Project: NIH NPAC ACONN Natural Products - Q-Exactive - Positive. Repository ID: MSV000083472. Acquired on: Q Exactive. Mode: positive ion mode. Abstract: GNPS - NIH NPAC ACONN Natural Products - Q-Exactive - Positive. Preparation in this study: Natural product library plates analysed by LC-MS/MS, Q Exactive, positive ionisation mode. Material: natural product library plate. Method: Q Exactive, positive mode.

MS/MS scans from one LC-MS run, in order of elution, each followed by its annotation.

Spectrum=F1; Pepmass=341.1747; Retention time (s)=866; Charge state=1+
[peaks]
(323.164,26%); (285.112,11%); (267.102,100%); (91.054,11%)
[M+H]+ of C21H24O4. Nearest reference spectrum 2-hydroxy-4-methoxy-3-(3-methylbut-2-enyl)-6-(2-phenylethyl)benzoic acid, COc1cc(CCc2ccccc2)c(C(=O)O)c(O)c1CC=C(C)C; the fit is partial, so an isomer is as likely. Compound class: Stilbenes.
Assigned peaks: m/z 91.054 C7H7+; m/z 267.102 C17H15O3+ loss of C4H10O; m/z 285.112 C17H17O4+ loss of C4H8; m/z 323.164 C21H23O3+ loss of H2O

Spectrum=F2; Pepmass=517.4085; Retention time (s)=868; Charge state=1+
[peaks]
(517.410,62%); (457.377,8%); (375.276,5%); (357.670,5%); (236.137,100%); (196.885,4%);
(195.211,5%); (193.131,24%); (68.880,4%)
No annotation.

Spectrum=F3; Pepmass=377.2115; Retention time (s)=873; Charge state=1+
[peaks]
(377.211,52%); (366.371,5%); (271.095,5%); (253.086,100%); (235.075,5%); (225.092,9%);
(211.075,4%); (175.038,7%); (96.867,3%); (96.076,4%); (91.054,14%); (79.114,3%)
Ion formula C25H29O3+; adduct and structure open.
Candidates for C25H30O4 [M+H-H2O]+, with the chance of each: CC(C)=CCCC(C)=CCc1c(O)cc(CCc2ccccc2)c(C(=O)O)c1O (25%); not listed (75%)
Assigned peaks: m/z 91.054 C7H7+; m/z 175.038 C10H7O3+; m/z 211.075 C14H11O2+; m/z 235.075 C16H11O2+; m/z 253.086 C16H13O3+; m/z 377.211 C25H29O3+ precursor

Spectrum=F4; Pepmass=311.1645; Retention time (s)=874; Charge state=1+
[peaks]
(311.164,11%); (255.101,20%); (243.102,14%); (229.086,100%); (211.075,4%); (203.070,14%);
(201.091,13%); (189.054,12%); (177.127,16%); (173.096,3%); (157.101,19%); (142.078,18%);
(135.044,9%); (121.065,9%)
Putatively 4-ethenyl-4,10-dimethyl-2-(2-methylprop-1-enyl)-2,3-dihydropyrano[3,2-c]chromen-5-one (C20H22O3, [M+H]+): C=CC1(C)CC(C=C(C)C)Oc2c1c(=O)oc1cccc(C)c21. (Coumarins and derivatives).
Assigned peaks: m/z 121.065 C8H9O+; m/z 135.044 C8H7O2+; m/z 142.078 C11H10+•; m/z 157.101 C12H13+; m/z 173.096 C12H13O+; m/z 177.127 C12H17O+; m/z 189.054 C11H9O3+; m/z 201.091 C13H13O2+; m/z 203.070 C12H11O3+; m/z 211.075 C14H11O2+; m/z 229.086 C14H13O3+ loss of C6H10; m/z 243.102 C15H15O3+ loss of C5H8; m/z 255.101 C16H15O3+ (*C1CC(C)(C=C)c2c(c3c(C)cccc3oc2=O)O1); m/z 311.164 C20H23O3+ precursor

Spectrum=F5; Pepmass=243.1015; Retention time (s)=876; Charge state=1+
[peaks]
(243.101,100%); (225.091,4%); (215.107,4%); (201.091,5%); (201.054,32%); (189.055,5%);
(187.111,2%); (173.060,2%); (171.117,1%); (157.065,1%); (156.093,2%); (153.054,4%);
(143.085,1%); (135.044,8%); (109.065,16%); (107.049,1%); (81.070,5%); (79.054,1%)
Ion formula C15H15O3+; adduct and structure open. Class: Coumarins and derivatives.
Assigned peaks: m/z 81.070 C6H9+; m/z 109.065 C7H9O+; m/z 135.044 C8H7O2+; m/z 153.054 C8H9O3+ loss of C7H6; m/z 173.060 C11H9O2+ loss of C4H6O; m/z 187.111 C13H15O+ loss of C2O2; m/z 189.055 C11H9O3+ loss of C4H6; m/z 201.054 C12H9O3+ loss of C3H6; m/z 201.091 C13H13O2+ loss of C2H2O; m/z 215.107 C14H15O2+ loss of CO; m/z 225.091 C15H13O2+ loss of H2O; m/z 243.101 C15H15O3+ precursor

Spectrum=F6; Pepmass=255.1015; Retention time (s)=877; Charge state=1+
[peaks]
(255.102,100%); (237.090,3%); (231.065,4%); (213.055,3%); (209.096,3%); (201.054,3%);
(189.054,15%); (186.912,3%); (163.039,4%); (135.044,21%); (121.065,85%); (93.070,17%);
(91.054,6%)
Ion formula C16H15O3+; adduct and structure open.
Assigned peaks: m/z 91.054 C7H7+; m/z 93.070 C7H9+; m/z 121.065 C8H9O+; m/z 135.044 C8H7O2+; m/z 163.039 C9H7O3+ loss of C7H8; m/z 189.054 C11H9O3+ loss of C5H6; m/z 255.102 C16H15O3+ precursor

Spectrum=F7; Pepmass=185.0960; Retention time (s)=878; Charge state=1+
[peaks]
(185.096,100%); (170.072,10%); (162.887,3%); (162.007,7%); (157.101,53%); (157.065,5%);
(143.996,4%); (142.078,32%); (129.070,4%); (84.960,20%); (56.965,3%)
Ion formula C13H13O+; adduct and structure open.
Assigned peaks: m/z 129.070 C10H9+ loss of C3H4O; m/z 142.078 C11H10+•; m/z 157.065 C11H9O+ loss of C2H4; m/z 157.101 C12H13+ loss of CO; m/z 170.072 C12H10O+•; m/z 185.096 C13H13O+ precursor

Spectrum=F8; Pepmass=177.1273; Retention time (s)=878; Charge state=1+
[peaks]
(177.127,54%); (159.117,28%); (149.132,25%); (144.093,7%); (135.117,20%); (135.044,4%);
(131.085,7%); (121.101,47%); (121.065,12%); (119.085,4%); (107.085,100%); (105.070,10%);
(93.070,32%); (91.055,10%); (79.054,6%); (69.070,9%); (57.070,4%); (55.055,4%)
Ion formula C12H17O+; adduct and structure open.
Assigned peaks: m/z 57.070 C4H9+; m/z 69.070 C5H9+; m/z 79.054 C6H7+ loss of C6H10O; m/z 91.055 C7H7+ loss of C5H10O; m/z 93.070 C7H9+ loss of C5H8O; m/z 105.070 C8H9+ loss of C4H8O; m/z 107.085 C8H11+ loss of C4H6O; m/z 119.085 C9H11+ loss of C3H6O; m/z 121.065 C8H9O+ loss of C4H8; m/z 121.101 C9H13+ loss of C3H4O; m/z 131.085 C10H11+ loss of C2H6O; m/z 135.117 C10H15+ loss of C2H2O; m/z 149.132 C11H17+ loss of CO; m/z 159.117 C12H15+ loss of H2O; m/z 177.127 C12H17O+ precursor

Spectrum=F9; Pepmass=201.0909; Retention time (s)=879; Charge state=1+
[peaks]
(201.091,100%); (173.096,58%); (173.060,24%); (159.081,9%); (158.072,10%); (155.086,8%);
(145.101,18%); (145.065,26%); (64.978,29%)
Ion formula C13H13O2+; adduct and structure open.
Assigned peaks: m/z 145.065 C10H9O+ loss of C3H4O; m/z 145.101 C11H13+ loss of C2O2; m/z 155.086 C12H11+ loss of CH2O2; m/z 158.072 C11H10O+•; m/z 159.081 C11H11O+ loss of C2H2O; m/z 173.060 C11H9O2+ loss of C2H4; m/z 173.096 C12H13O+ loss of CO; m/z 201.091 C13H13O2+ precursor

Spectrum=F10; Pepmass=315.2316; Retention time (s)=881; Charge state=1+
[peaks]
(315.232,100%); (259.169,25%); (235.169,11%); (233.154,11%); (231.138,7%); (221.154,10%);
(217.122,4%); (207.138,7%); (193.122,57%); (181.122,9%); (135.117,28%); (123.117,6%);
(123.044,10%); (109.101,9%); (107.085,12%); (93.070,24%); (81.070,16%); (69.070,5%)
C21H31O2+; most likely C21H30O2 as [M+H]+. No structure assigned.
Candidates for C21H30O2 [M+H]+, with the chance of each: delta9-Tetrahydrocannabinol, CCCCCc1cc(O)c2c(c1)OC(C)(C)C1CCC(C)=CC21 (21%); Cannabidiol, C=C(C)C1CCC(C)=CC1c1c(O)cc(CCCCC)cc1O (19%); Isotetrahydrocannabinol, C=C(C)C1CCC2(C)CC1c1c(O)cc(CCCCC)cc1O2 (4%); C=C(C)C1CCC=C(C)C1c1c(O)cc(CCCCC)cc1O (4%); CC=CC1CCC(C)=CC1c1c(O)cc(CCCCC)cc1O (4%); not listed (48%)
Assigned peaks: m/z 69.070 C5H9+; m/z 81.070 C6H9+; m/z 93.070 C7H9+; m/z 107.085 C8H11+; m/z 109.101 C8H13+; m/z 123.044 C7H7O2+; m/z 123.117 C9H15+; m/z 135.117 C10H15+; m/z 181.122 C11H17O2+; m/z 193.122 C12H17O2+; m/z 207.138 C13H19O2+; m/z 217.122 C14H17O2+ loss of C7H14; m/z 221.154 C14H21O2+ loss of C7H10; m/z 231.138 C15H19O2+ loss of C6H12; m/z 233.154 C15H21O2+ loss of C6H10; m/z 235.169 C15H23O2+ loss of C6H8; m/z 259.169 C17H23O2+ loss of C4H8; m/z 315.232 C21H31O2+ precursor

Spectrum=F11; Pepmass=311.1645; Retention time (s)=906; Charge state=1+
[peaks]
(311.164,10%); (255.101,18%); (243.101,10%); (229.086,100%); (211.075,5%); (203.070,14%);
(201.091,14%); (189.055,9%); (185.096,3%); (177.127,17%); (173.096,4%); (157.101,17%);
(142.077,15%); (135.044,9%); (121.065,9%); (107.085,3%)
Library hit: 4-ethenyl-4,10-dimethyl-2-(2-methylprop-1-enyl)-2,3-dihydropyrano[3,2-c]chromen-5-one; C20H22O3; [M+H]+; C=CC1(C)CC(C=C(C)C)Oc2c1c(=O)oc1cccc(C)c21. Belongs to Phenylpropanoids and polyketides / Coumarins and derivatives.
Assigned peaks: m/z 107.085 C8H11+; m/z 121.065 C8H9O+; m/z 135.044 C8H7O2+; m/z 142.077 C11H10+•; m/z 157.101 C12H13+; m/z 173.096 C12H13O+; m/z 177.127 C12H17O+; m/z 185.096 C13H13O+; m/z 189.055 C11H9O3+; m/z 201.091 C13H13O2+; m/z 203.070 C12H11O3+; m/z 211.075 C14H11O2+; m/z 229.086 C14H13O3+ loss of C6H10; m/z 243.101 C15H15O3+ loss of C5H8; m/z 255.101 C16H15O3+ (*C1CC(C)(C=C)c2c(c3c(C)cccc3oc2=O)O1); m/z 311.164 C20H23O3+ precursor

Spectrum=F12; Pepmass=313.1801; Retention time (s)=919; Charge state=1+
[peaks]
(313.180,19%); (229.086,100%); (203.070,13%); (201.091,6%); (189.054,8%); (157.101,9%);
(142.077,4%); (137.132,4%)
Ion formula C20H25O3+; adduct and structure open.
Assigned peaks: m/z 137.132 C10H17+; m/z 157.101 C12H13+; m/z 189.054 C11H9O3+; m/z 201.091 C13H13O2+; m/z 203.070 C12H11O3+; m/z 229.086 C14H13O3+ loss of C6H12; m/z 313.180 C20H25O3+ precursor

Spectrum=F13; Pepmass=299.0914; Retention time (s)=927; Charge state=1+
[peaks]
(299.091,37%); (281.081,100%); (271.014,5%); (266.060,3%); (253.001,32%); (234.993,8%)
Ion formula C17H15O5+; adduct and structure open.
Assigned peaks: m/z 281.081 C17H13O4+ loss of H2O; m/z 299.091 C17H15O5+ precursor

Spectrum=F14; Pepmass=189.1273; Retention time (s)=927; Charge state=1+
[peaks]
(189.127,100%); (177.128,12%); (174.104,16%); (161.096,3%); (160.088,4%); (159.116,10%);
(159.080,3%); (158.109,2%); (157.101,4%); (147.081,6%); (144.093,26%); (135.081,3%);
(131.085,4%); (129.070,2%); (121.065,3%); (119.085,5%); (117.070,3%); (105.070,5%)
Ion formula probably C13H17O+.
Assigned peaks: m/z 105.070 C8H9+ loss of C5H8O; m/z 117.070 C9H9+ loss of C4H8O; m/z 119.085 C9H11+ loss of C4H6O; m/z 121.065 C8H9O+ loss of C5H8; m/z 129.070 C10H9+ loss of C3H8O; m/z 131.085 C10H11+ loss of C3H6O; m/z 135.081 C9H11O+ loss of C4H6; m/z 144.093 C11H12+•; m/z 147.081 C10H11O+ loss of C3H6; m/z 157.101 C12H13+ loss of CH4O; m/z 159.080 C11H11O+ loss of C2H6; m/z 159.116 C12H15+ loss of CH2O; m/z 160.088 C11H12O+•; m/z 161.096 C11H13O+ loss of C2H4; m/z 174.104 C12H14O+•

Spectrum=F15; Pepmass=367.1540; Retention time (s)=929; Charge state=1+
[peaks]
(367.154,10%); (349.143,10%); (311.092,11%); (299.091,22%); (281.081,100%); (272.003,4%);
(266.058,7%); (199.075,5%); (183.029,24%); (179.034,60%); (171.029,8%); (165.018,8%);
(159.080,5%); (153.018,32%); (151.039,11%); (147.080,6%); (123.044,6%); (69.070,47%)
Ion formula C22H23O5+; adduct and structure open.
Assigned peaks: m/z 69.070 C5H9+; m/z 123.044 C7H7O2+; m/z 147.080 C10H11O+; m/z 151.039 C8H7O3+; m/z 153.018 C7H5O4+; m/z 159.080 C11H11O+; m/z 165.018 C8H5O4+; m/z 171.029 C7H7O5+; m/z 179.034 C9H7O4+; m/z 183.029 C8H7O5+; m/z 199.075 C13H11O2+; m/z 281.081 C17H13O4+ loss of C5H10O; m/z 299.091 C17H15O5+ loss of C5H8; m/z 311.092 C18H15O5+ loss of C4H8; m/z 349.143 C22H21O4+ loss of H2O; m/z 367.154 C22H23O5+ precursor

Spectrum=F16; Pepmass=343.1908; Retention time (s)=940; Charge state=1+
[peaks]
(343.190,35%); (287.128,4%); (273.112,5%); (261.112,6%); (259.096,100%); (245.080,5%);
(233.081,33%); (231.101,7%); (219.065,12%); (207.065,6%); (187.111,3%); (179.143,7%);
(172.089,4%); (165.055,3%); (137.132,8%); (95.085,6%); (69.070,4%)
Ion formula C21H27O4+; adduct and structure open.
Assigned peaks: m/z 69.070 C5H9+; m/z 95.085 C7H11+; m/z 137.132 C10H17+; m/z 179.143 C12H19O+; m/z 207.065 C11H11O4+; m/z 219.065 C12H11O4+; m/z 231.101 C14H15O3+; m/z 233.081 C13H13O4+; m/z 245.080 C14H13O4+ loss of C7H14; m/z 259.096 C15H15O4+ loss of C6H12; m/z 261.112 C15H17O4+ loss of C6H10; m/z 273.112 C16H17O4+ loss of C5H10; m/z 287.128 C17H19O4+ loss of C4H8; m/z 343.190 C21H27O4+ precursor

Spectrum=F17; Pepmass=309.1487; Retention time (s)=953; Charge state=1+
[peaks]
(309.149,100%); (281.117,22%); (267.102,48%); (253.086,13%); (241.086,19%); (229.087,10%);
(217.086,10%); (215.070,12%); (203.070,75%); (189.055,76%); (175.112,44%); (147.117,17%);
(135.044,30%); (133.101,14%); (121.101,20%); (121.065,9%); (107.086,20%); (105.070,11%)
Level 4: C20H21O3+.
Assigned peaks: m/z 105.070 C8H9+; m/z 107.086 C8H11+; m/z 121.065 C8H9O+; m/z 121.101 C9H13+; m/z 133.101 C10H13+; m/z 135.044 C8H7O2+; m/z 147.117 C11H15+; m/z 175.112 C12H15O+; m/z 189.055 C11H9O3+; m/z 203.070 C12H11O3+; m/z 215.070 C13H11O3+ loss of C7H10; m/z 217.086 C13H13O3+ loss of C7H8; m/z 229.087 C14H13O3+ loss of C6H8; m/z 241.086 C15H13O3+ loss of C5H8; m/z 253.086 C16H13O3+ loss of C4H8; m/z 267.102 C17H15O3+ loss of C3H6; m/z 281.117 C18H17O3+ loss of C2H4; m/z 309.149 C20H21O3+ precursor

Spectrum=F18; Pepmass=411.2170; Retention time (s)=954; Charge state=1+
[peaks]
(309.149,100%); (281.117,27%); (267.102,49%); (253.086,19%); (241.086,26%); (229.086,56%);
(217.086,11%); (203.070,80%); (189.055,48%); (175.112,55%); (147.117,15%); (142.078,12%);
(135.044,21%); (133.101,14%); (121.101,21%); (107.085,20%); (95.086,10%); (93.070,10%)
Ion formula probably C25H31O5+.
Assigned peaks: m/z 93.070 C7H9+; m/z 95.086 C7H11+; m/z 107.085 C8H11+; m/z 121.101 C9H13+; m/z 133.101 C10H13+; m/z 135.044 C8H7O2+; m/z 142.078 C11H10+•; m/z 147.117 C11H15+; m/z 175.112 C12H15O+; m/z 189.055 C11H9O3+; m/z 203.070 C12H11O3+; m/z 217.086 C13H13O3+; m/z 229.086 C14H13O3+; m/z 241.086 C15H13O3+; m/z 253.086 C16H13O3+; m/z 267.102 C17H15O3+; m/z 281.117 C18H17O3+; m/z 309.149 C20H21O3+

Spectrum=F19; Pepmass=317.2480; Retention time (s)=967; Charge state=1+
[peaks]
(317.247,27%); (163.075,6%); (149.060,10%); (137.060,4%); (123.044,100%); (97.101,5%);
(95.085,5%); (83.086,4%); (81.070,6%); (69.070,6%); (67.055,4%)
Ion formula C21H33O2+; adduct and structure open.
Assigned peaks: m/z 69.070 C5H9+; m/z 81.070 C6H9+; m/z 83.086 C6H11+; m/z 95.085 C7H11+; m/z 97.101 C7H13+; m/z 123.044 C7H7O2+; m/z 149.060 C9H9O2+; m/z 163.075 C10H11O2+; m/z 317.247 C21H33O2+ precursor

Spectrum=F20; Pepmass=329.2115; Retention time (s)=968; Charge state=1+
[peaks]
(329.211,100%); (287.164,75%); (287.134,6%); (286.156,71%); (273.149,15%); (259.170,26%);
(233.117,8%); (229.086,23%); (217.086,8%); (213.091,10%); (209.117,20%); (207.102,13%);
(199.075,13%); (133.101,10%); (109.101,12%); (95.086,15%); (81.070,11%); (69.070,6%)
Ion formula C21H29O3+; adduct and structure open.
Assigned peaks: m/z 69.070 C5H9+; m/z 81.070 C6H9+; m/z 95.086 C7H11+; m/z 109.101 C8H13+; m/z 133.101 C10H13+; m/z 199.075 C13H11O2+; m/z 207.102 C12H15O3+; m/z 209.117 C12H17O3+; m/z 213.091 C14H13O2+; m/z 217.086 C13H13O3+; m/z 229.086 C14H13O3+; m/z 233.117 C14H17O3+ loss of C7H12; m/z 259.170 C17H23O2+ loss of C4H6O; m/z 273.149 C17H21O3+ loss of C4H8; m/z 286.156 C18H22O3+•; m/z 287.164 C18H23O3+ loss of C3H6; m/z 329.211 C21H29O3+ precursor

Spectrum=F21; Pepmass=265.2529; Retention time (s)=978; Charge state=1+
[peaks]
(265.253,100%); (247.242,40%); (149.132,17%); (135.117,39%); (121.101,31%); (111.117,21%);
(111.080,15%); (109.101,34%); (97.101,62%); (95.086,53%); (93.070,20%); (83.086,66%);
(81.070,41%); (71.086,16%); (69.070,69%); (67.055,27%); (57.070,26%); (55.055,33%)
Ion formula C18H33O+; adduct and structure open. Class: Fatty Acyls.
Assigned peaks: m/z 55.055 C4H7+; m/z 57.070 C4H9+; m/z 67.055 C5H7+; m/z 69.070 C5H9+; m/z 71.086 C5H11+; m/z 81.070 C6H9+; m/z 83.086 C6H11+; m/z 93.070 C7H9+; m/z 95.086 C7H11+; m/z 97.101 C7H13+; m/z 109.101 C8H13+; m/z 111.080 C7H11O+; m/z 111.117 C8H15+; m/z 121.101 C9H13+; m/z 135.117 C10H15+; m/z 149.132 C11H17+; m/z 247.242 C18H31+ loss of H2O; m/z 265.253 C18H33O+ precursor

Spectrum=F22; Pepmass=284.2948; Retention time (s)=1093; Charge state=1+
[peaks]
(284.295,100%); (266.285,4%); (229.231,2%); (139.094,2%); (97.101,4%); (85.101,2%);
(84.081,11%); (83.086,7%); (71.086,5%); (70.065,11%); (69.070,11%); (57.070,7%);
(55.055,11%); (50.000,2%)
C18H38NO+; most likely C18H37NO as [M+H]+. No structure assigned.
Candidates for C18H37NO [M+H]+, with the chance of each: N-octadecylidenehydroxylamine, CCCCCCCCCCCCCCCCCC=NO (18%); not listed (82%)
Assigned peaks: m/z 55.055 C4H7+; m/z 57.070 C4H9+; m/z 69.070 C5H9+; m/z 70.065 C4H8N+; m/z 71.086 C5H11+; m/z 83.086 C6H11+; m/z 84.081 C5H10N+; m/z 85.101 C6H13+; m/z 97.101 C7H13+; m/z 266.285 C18H36N+ loss of H2O; m/z 284.295 C18H38NO+ precursor
